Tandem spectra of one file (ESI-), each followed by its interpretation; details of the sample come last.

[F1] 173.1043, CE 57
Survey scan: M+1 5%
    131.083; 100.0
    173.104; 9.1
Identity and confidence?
C6H14N4O2, seen as [M-H]-; assigned to Arginine, NC(N)=NCCCC(N)C(=O)O. Class: Carboxylic acids and derivatives. Retention time: 9.5 min.
Possible structures for C6H14N4O2 [M-H]- (probability): Arginine, NC(N)=NCCCC(N)C(=O)O 0.92 | none of these 0.08
Peaks: 173.104 precursor | 131.083 C5H11N2O2- (CH2N2 lost)

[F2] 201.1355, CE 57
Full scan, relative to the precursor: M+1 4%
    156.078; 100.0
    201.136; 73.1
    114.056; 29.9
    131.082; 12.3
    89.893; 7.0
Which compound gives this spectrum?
Likely formula C8H18N4O2 ([M-H]-, ion C8H17N4O2-). Class: Carboxylic acids and derivatives. Retention time: 8.9 min.
Possible structures for C8H18N4O2 [M-H]- (probability): N,N-dimethylarginine, [H]N=C(NCCCC(N)C(=O)O)N(C)C 0.14 | none of these 0.86
Peaks: 201.136 precursor | 156.078 C6H10N3O2- (C2H7N lost) | 131.082 C5H11N2O2- (C3H6N2 lost) | 114.056 C5H8NO2- (C3H9N3 lost)

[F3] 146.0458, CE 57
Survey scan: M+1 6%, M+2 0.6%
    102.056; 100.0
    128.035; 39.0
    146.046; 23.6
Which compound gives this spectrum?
Likely formula C5H9NO4 ([M-H]-, ion C5H8NO4-). Retention time: 8.8 min.
Possible structures for C5H9NO4 [M-H]- (probability): glutamic acid, NC(CCC(=O)O)C(=O)O 0.21 | threo-beta-Methylaspartic acid, CC(C(=O)O)C(N)C(=O)O 0.05 | 3-Aminopentanedioic acid, NC(CC(=O)O)CC(=O)O 0.03 | none of these 0.71
Peaks: 146.046 precursor | 128.035 C5H6NO3- (H2O lost) | 102.056 C4H8NO2- (CO2 lost)

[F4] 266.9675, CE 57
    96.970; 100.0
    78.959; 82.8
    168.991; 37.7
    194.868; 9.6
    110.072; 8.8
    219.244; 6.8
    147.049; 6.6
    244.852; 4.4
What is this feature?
Ion formula C3H9O10P2-; adduct and structure open. Retention time: 8.8 min.
Peaks: 168.991 C3H6O6P- (H3PO4 lost) | 96.970 H2O4P- | 78.959 O3P-

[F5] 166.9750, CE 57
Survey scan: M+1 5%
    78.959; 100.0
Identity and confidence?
Ion formula C3H4O6P-; adduct and structure open. Another ion of the same compound would help confirm this. Retention time: 9.0 min.
Peaks: 78.959 O3P- (C3H4O3 lost)

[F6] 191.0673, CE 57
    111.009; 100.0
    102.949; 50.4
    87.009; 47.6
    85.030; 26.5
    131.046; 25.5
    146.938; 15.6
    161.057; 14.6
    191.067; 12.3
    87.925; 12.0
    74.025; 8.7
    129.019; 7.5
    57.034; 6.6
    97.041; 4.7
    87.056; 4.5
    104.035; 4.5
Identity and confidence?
Ion formula C6H11N2O5-; adduct and structure open. Class: Carboxylic acids and derivatives. Retention time: 9.4 min.
Peaks: 191.067 precursor | 161.057 C5H9N2O4- (CH2O lost) | 131.046 C4H7N2O3- (C2H4O2 lost) | 129.019 C5H5O4- (CH6N2O lost) | 111.009 C5H3O3- (CH8N2O2 lost) | 104.035 C3H6NO3- (C3H5NO2 lost) | 97.041 C4H5N2O- (C2H6O4 lost) | 87.056 C3H7N2O- | 87.009 C3H3O3- | 85.030 C4H5O2- | 74.025 C2H4NO2- | 57.034 C3H5O-

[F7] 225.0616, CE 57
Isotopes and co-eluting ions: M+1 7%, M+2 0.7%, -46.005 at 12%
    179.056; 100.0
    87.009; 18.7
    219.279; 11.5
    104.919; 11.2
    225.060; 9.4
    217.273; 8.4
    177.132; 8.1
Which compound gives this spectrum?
Ion formula C7H13O8-; adduct and structure open. Class: Organooxygen compounds. Retention time: 8.9 min.
Peaks: 225.060 precursor | 179.056 C6H11O6- (CH2O2 lost) | 87.009 C3H3O3-

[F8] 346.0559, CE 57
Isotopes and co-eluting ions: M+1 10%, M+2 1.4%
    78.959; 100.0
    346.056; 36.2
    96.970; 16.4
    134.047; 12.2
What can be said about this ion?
C10H14N5O7P, seen as [M-H]-. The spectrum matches adenosine 5'-monophosphate, Nc1ncnc2c1ncn2C1OC(COP(=O)(O)O)C(O)C1O (MSI level 2). The isomer 3'-AMP (Nc1ncnc2c1ncn2C1OC(CO)C(OP(=O)(O)O)C1O) fits about as well. Class: Nucleosides, nucleotides, and analogues > Purine nucleotides. Retention time: 9.0 min.
Peaks: 346.056 precursor | 134.047 C5H4N5- | 96.970 H2O4P- | 78.959 O3P-

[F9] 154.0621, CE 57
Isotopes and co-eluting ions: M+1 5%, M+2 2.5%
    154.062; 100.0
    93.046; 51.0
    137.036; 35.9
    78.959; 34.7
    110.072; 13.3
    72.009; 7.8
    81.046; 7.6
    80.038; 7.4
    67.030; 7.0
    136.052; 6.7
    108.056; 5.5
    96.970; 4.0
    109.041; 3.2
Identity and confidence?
Putatively histidine (C6H9N3O2, [M-H]-): NC(Cc1cnc[nH]1)C(=O)O. (Carboxylic acids and derivatives). Retention time: 9.5 min.
Peaks: 154.062 precursor | 137.036 C6H5N2O2- (NH3 lost) | 136.052 C6H6N3O- (H2O lost) | 110.072 C5H8N3- (CO2 lost) | 109.041 C5H5N2O- (CH3NO lost) | 108.056 C5H6N3- (CH2O2 lost) | 93.046 C5H5N2- (CH3NO2 lost) | 81.046 C4H5N2- (C2H3NO2 lost) | 80.038 C4H4N2-• | 72.009 C2H2NO2- (C4H6N2 lost) | 67.030 C3H3N2- (C3H5NO2 lost)

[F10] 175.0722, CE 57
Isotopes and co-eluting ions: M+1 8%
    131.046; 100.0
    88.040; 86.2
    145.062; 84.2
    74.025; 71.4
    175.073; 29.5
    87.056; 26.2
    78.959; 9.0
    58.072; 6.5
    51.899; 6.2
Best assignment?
Likely formula C6H12N2O4 ([M-H]-, ion C6H11N2O4-). Class: Carboxylic acids and derivatives. Retention time: 8.8 min.
Possible structures for C6H12N2O4 [M-H]- (probability): H-Thr-Gly-OH, CC(O)C(N)C(=O)NCC(=O)O 0.43 | H-ser-ala-oh, CC(NC(=O)C(N)CO)C(=O)O 0.07 | Glycyl-dl-threonine, CC(O)C(NC(=O)CN)C(=O)O 0.06 | none of these 0.44
Peaks: 175.073 precursor | 145.062 C5H9N2O3- (CH2O lost) | 131.046 C4H7N2O3- (C2H4O lost) | 88.040 C3H6NO2- (C3H5NO2 lost) | 87.056 C3H7N2O- (C3H4O3 lost) | 74.025 C2H4NO2-

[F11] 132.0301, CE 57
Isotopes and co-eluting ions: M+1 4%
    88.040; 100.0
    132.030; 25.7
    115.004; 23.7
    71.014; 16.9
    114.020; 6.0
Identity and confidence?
Ion formula C4H6NO4-; adduct and structure open. Class: Carboxylic acids and derivatives. Retention time: 9.2 min.
Peaks: 132.030 precursor | 115.004 C4H3O4- (NH3 lost) | 114.020 C4H4NO3- (H2O lost) | 88.040 C3H6NO2- (CO2 lost) | 71.014 C3H3O2- (CH3NO2 lost)

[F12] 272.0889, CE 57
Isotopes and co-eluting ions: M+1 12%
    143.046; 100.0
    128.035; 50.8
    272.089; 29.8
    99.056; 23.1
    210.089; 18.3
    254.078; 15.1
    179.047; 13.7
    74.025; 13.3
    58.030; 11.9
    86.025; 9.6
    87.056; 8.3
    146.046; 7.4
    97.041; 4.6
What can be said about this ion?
Ion formula C10H14N3O6-; adduct and structure open. Class: Carboxylic acids and derivatives. Retention time: 9.1 min.
Peaks: 272.089 precursor | 254.078 C10H12N3O5- (H2O lost) | 210.089 C9H12N3O3- (CH2O3 lost) | 179.047 C8H7N2O3- (C2H7NO3 lost) | 146.046 C5H8NO4- | 143.046 C5H7N2O3- | 128.035 C5H6NO3- | 99.056 C4H7N2O- | 97.041 C4H5N2O- | 87.056 C3H7N2O- | 86.025 C3H4NO2- | 74.025 C2H4NO2- | 58.030 C2H4NO-

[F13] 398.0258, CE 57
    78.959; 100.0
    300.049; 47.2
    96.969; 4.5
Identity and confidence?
Likely formula C8H19NO13P2 ([M-H]-, ion C8H18NO13P2-). Retention time: 9.4 min.
Peaks: 300.049 C8H15NO9P- (H3PO4 lost) | 96.969 H2O4P- | 78.959 O3P-

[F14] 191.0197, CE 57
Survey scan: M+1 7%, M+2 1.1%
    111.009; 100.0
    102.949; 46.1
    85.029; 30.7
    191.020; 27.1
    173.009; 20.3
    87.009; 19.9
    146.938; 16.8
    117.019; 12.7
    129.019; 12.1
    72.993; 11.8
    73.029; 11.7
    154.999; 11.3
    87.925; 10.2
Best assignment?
Likely formula C6H8O7 ([M-H]-, ion C6H7O7-). Class: Carboxylic acids and derivatives. Retention time: 8.8 min.
Possible structures for C6H8O7 [M-H]- (probability): Citric acid, O=C(O)CC(O)(CC(=O)O)C(=O)O 0.28 | Isocitric acid, O=C(O)CC(C(=O)O)C(O)C(=O)O 0.14 | 2-(dioxiran-3-ylmethyl)-2-hydroxybutanedioic acid, O=C(O)CC(O)(CC1OO1)C(=O)O 0.03 | none of these 0.55
Peaks: 191.020 precursor | 173.009 C6H5O6- (H2O lost) | 129.019 C5H5O4- (CH2O3 lost) | 117.019 C4H5O4- (C2H2O3 lost) | 111.009 C5H3O3- (CH4O4 lost) | 87.009 C3H3O3- | 85.029 C4H5O2- | 73.029 C3H5O2- | 72.993 C2HO3-

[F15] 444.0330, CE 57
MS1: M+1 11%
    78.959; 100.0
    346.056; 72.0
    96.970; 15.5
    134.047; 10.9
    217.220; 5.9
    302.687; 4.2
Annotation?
Likely formula C10H17N5O11P2 ([M-H]-, ion C10H16N5O11P2-). Retention time: 9.0 min.
Possible structures for C10H17N5O11P2 [M-H]- (probability): Nc1ncnc2c1NC(O)N2C1OC(COP(=O)(O)OP(=O)(O)O)C(O)C1O 0.12 | NC1=NC(OP(=O)(O)O)c2ncn(C3OC(COP(=O)(O)O)C(O)C3O)c2N1 (in silico) 0.09 | N=C1Nc2c(ncn2C2OC(COP(=O)(O)OP(=O)(O)O)C(O)C2O)C(O)N1 0.08 | none of these 0.71
Peaks: 346.056 C10H13N5O7P- (H3PO4 lost) | 134.047 C5H4N5- | 96.970 H2O4P- | 78.959 O3P-

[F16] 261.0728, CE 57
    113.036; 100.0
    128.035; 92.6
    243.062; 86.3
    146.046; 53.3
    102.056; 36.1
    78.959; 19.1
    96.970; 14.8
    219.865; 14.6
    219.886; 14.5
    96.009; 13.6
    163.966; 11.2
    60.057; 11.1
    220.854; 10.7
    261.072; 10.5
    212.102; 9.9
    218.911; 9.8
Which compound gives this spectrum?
C9H14N2O7, [M-H]-: Asp-Glu or an isomer (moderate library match). NC(CC(=O)O)C(=O)NC(CCC(=O)O)C(=O)O. (Organic acids and derivatives / Carboxylic acids and derivatives). Retention time: 9.5 min.
Peaks: 261.072 precursor | 243.062 C9H11N2O6- (H2O lost) | 146.046 C5H8NO4- | 128.035 C5H6NO3- | 113.036 C4H5N2O2- | 102.056 C4H8NO2- | 96.009 C4H2NO2-

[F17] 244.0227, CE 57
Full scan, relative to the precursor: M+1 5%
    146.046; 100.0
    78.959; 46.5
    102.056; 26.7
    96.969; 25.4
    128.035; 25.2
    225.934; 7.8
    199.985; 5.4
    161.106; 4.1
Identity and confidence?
Best ion formula, uncertain: C5H11NO8P-. Class: Carboxylic acids and derivatives. Retention time: 8.8 min.
Peaks: 146.046 C5H8NO4- (H3PO4 lost) | 128.035 C5H6NO3- | 102.056 C4H8NO2- | 96.969 H2O4P- | 78.959 O3P-

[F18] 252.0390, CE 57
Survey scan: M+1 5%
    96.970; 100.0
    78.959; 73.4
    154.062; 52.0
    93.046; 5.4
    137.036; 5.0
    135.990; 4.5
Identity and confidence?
Best ion formula, uncertain: C6H11N3O6P-. Class: Carboxylic acids and derivatives. Retention time: 9.4 min.
Peaks: 154.062 C6H8N3O2- (H3PO4 lost) | 137.036 C6H5N2O2- | 96.970 H2O4P- | 93.046 C5H5N2- | 78.959 O3P-

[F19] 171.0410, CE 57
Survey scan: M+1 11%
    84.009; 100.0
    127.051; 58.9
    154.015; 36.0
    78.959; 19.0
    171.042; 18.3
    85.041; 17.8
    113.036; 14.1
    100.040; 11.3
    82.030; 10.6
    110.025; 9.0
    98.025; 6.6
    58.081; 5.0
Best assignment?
Likely formula C6H8N2O4 ([M-H]-, ion C6H7N2O4-). Class: Carboxylic acids and derivatives. Retention time: 9.5 min.
Possible structures for C6H8N2O4 [M-H]- (probability): 2-amino-3-(5-oxo-2H-1,2-oxazol-3-yl)propanoic acid, NC(Cc1cc(=O)o[nH]1)C(=O)O 0.24 | (3-amino-2,5-dioxopyrrolidin-1-yl)acetic acid, NC1CC(=O)N(CC(=O)O)C1=O 0.21 | BIOYA, NC(Cn1ccc(=O)o1)C(=O)O 0.09 | 3-(5-oxoisoxazolin-4-yl)-L-alanine, NC(Cc1c[nH]oc1=O)C(=O)O 0.05 | 2-amino-3-(4-oxo-1,2-oxazol-3-yl)propanoic acid, NC(CC1=NOCC1=O)C(=O)O 0.04 | none of these 0.37
Peaks: 171.042 precursor | 154.015 C6H4NO4- (NH3 lost) | 127.051 C5H7N2O2- (CO2 lost) | 113.036 C4H5N2O2- (C2H2O2 lost) | 110.025 C5H4NO2- (CH3NO2 lost) | 100.040 C4H6NO2- (C2HNO2 lost) | 98.025 C4H4NO2- (C2H3NO2 lost) | 85.041 C3H5N2O- (C3H2O3 lost) | 84.009 C3H2NO2- (C3H5NO2 lost) | 82.030 C4H4NO- (C2H3NO3 lost)

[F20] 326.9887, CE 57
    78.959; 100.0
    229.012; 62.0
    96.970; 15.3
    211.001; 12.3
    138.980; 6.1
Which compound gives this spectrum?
Likely formula C5H14O12P2 ([M-H]-, ion C5H13O12P2-). Retention time: 9.2 min.
Possible structures for C5H14O12P2 [M-H]- (probability): O=P(O)(O)OCC(O)C(O)C(O)(O)COP(=O)(O)O 0.06 | O=P(O)(O)OCC(O)C(O)C(O)C(O)OP(=O)(O)O (in silico) 0.05 | none of these 0.89
Peaks: 229.012 C5H10O8P- (H3PO4 lost) | 138.980 C2H4O5P- | 96.970 H2O4P- | 78.959 O3P-

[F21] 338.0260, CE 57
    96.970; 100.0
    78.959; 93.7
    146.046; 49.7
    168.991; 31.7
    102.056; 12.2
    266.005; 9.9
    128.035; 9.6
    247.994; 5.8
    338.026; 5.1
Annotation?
Likely formula C8H16NO10P ([M+Na-2H]-, ion C8H14NNaO10P-). Another ion of the same compound would help confirm this. Retention time: 8.8 min.
Peaks: 338.026 precursor | 266.005 C5H10NNaO8P- (C3H4O2 lost) | 247.994 C5H8NNaO7P- (C3H6O3 lost) | 146.046 C5H8NO4- | 128.035 C5H6NO3- | 102.056 C4H8NO2- | 96.970 H2O4P- | 78.959 O3P-

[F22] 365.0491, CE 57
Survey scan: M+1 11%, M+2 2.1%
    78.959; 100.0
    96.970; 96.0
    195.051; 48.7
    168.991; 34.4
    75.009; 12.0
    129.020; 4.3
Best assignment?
Ion formula C9H18O13P-; adduct and structure open. Class: Organooxygen compounds. Retention time: 8.8 min.
Peaks: 195.051 C6H11O7- | 168.991 C3H6O6P- | 129.020 C5H5O4- | 96.970 H2O4P- | 78.959 O3P- | 75.009 C2H3O3-

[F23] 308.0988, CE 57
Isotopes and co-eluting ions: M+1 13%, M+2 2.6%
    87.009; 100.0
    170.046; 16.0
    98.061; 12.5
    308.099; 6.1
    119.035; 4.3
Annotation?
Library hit: N-acetylneuraminate; C11H19NO9; [M-H]-; CC(=O)NC1C(O)CC(O)(C(=O)O)OC1C(O)C(O)CO. The spectrum does not separate it from Aceneuramic acid (CC(=O)NC(C(O)CC(=O)C(=O)O)C(O)C(O)C(O)CO). (Organic oxygen compounds / Organooxygen compounds). Retention time: 8.9 min.
Peaks: 308.099 precursor | 170.046 C7H8NO4- | 119.035 C4H7O4- | 98.061 C5H8NO- | 87.009 C3H3O3-

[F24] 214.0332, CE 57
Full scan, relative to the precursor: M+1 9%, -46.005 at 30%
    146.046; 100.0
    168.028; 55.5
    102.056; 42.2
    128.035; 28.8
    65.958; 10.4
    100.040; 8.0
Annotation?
Ion formula C6H9NNaO6-; adduct and structure open. Another ion of the same compound would help confirm this. Retention time: 8.8 min.
Peaks: 168.028 C5H7NNaO4- (CH2O2 lost) | 146.046 C5H8NO4- (CHNaO2 lost) | 128.035 C5H6NO3- (CH3NaO3 lost) | 102.056 C4H8NO2- | 100.040 C4H6NO2-

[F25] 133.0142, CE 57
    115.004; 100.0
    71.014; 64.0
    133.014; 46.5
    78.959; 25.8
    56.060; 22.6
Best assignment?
Ion formula C4H5O5-; adduct and structure open. Retention time: 9.5 min.
Peaks: 133.014 precursor | 115.004 C4H3O4- (H2O lost) | 71.014 C3H3O2- (CH2O3 lost)

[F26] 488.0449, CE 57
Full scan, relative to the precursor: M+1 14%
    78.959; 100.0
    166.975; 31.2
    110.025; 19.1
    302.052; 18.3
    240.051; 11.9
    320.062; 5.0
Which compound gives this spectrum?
Best ion formula, uncertain: C14H19NO16P-. Retention time: 9.1 min.
Peaks: 320.062 C11H14NO10- | 302.052 C11H12NO9- | 240.051 C10H10NO6- | 166.975 C3H4O6P- | 110.025 C5H4NO2- | 78.959 O3P-

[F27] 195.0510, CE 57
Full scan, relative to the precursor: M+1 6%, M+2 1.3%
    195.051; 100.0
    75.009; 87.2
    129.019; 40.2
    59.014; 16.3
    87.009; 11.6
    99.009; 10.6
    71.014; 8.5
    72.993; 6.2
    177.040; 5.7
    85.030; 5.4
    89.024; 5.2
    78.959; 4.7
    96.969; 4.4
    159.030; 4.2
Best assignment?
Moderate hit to Gluconic acid, O=C(O)C(O)C(O)C(O)C(O)CO; C6H12O7 as [M-H]-. The formula is firmer than the structure. (Organooxygen compounds) Possibly an in-source product of F22. Retention time: 8.9 min.
Peaks: 195.051 precursor | 177.040 C6H9O6- (H2O lost) | 159.030 C6H7O5- (2 H2O lost) | 129.019 C5H5O4- (CH6O3 lost) | 99.009 C4H3O3- (C2H8O4 lost) | 89.024 C3H5O3- | 87.009 C3H3O3- | 85.030 C4H5O2- | 75.009 C2H3O3- | 72.993 C2HO3- | 71.014 C3H3O2- | 59.014 C2H3O2-

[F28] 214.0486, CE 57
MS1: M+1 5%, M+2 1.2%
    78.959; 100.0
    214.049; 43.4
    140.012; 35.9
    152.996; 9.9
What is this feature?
Ion formula C5H13NO6P-; adduct and structure open. Class: Glycerophospholipids. Retention time: 8.9 min.
Peaks: 214.049 precursor | 152.996 C3H6O5P- (C2H7NO lost) | 140.012 C2H7NO4P- (C3H6O2 lost) | 78.959 O3P-

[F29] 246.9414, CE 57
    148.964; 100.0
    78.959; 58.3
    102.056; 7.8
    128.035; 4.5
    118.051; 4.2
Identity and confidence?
Likely formula C3H6O9P2 ([M-H]-, ion C3H5O9P2-). Retention time: 9.1 min.
Possible structures for C3H6O9P2 [M-H]- (probability): 2-[hydroxy(phosphonooxy)phosphoryl]oxyprop-2-enoic acid, C=C(OP(=O)(O)OP(=O)(O)O)C(=O)O 0.22 | cDPG, O=C(O)C1COP(=O)(O)OP(=O)(O)O1 0.04 | none of these 0.74
Peaks: 148.964 C3H2O5P- (H3PO4 lost) | 78.959 O3P-

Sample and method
Organism: Homo sapiens
Mass spectrometer: Thermo Q Exactive HF hybrid Orbitrap
Preparation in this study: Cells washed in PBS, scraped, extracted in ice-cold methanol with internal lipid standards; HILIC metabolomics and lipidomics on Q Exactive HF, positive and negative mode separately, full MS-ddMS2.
Strain: A549
Treatment: mock infection (DMEM only)
Material: A549 cells
Time: 4 days
Run details: genotype: Human
Dataset: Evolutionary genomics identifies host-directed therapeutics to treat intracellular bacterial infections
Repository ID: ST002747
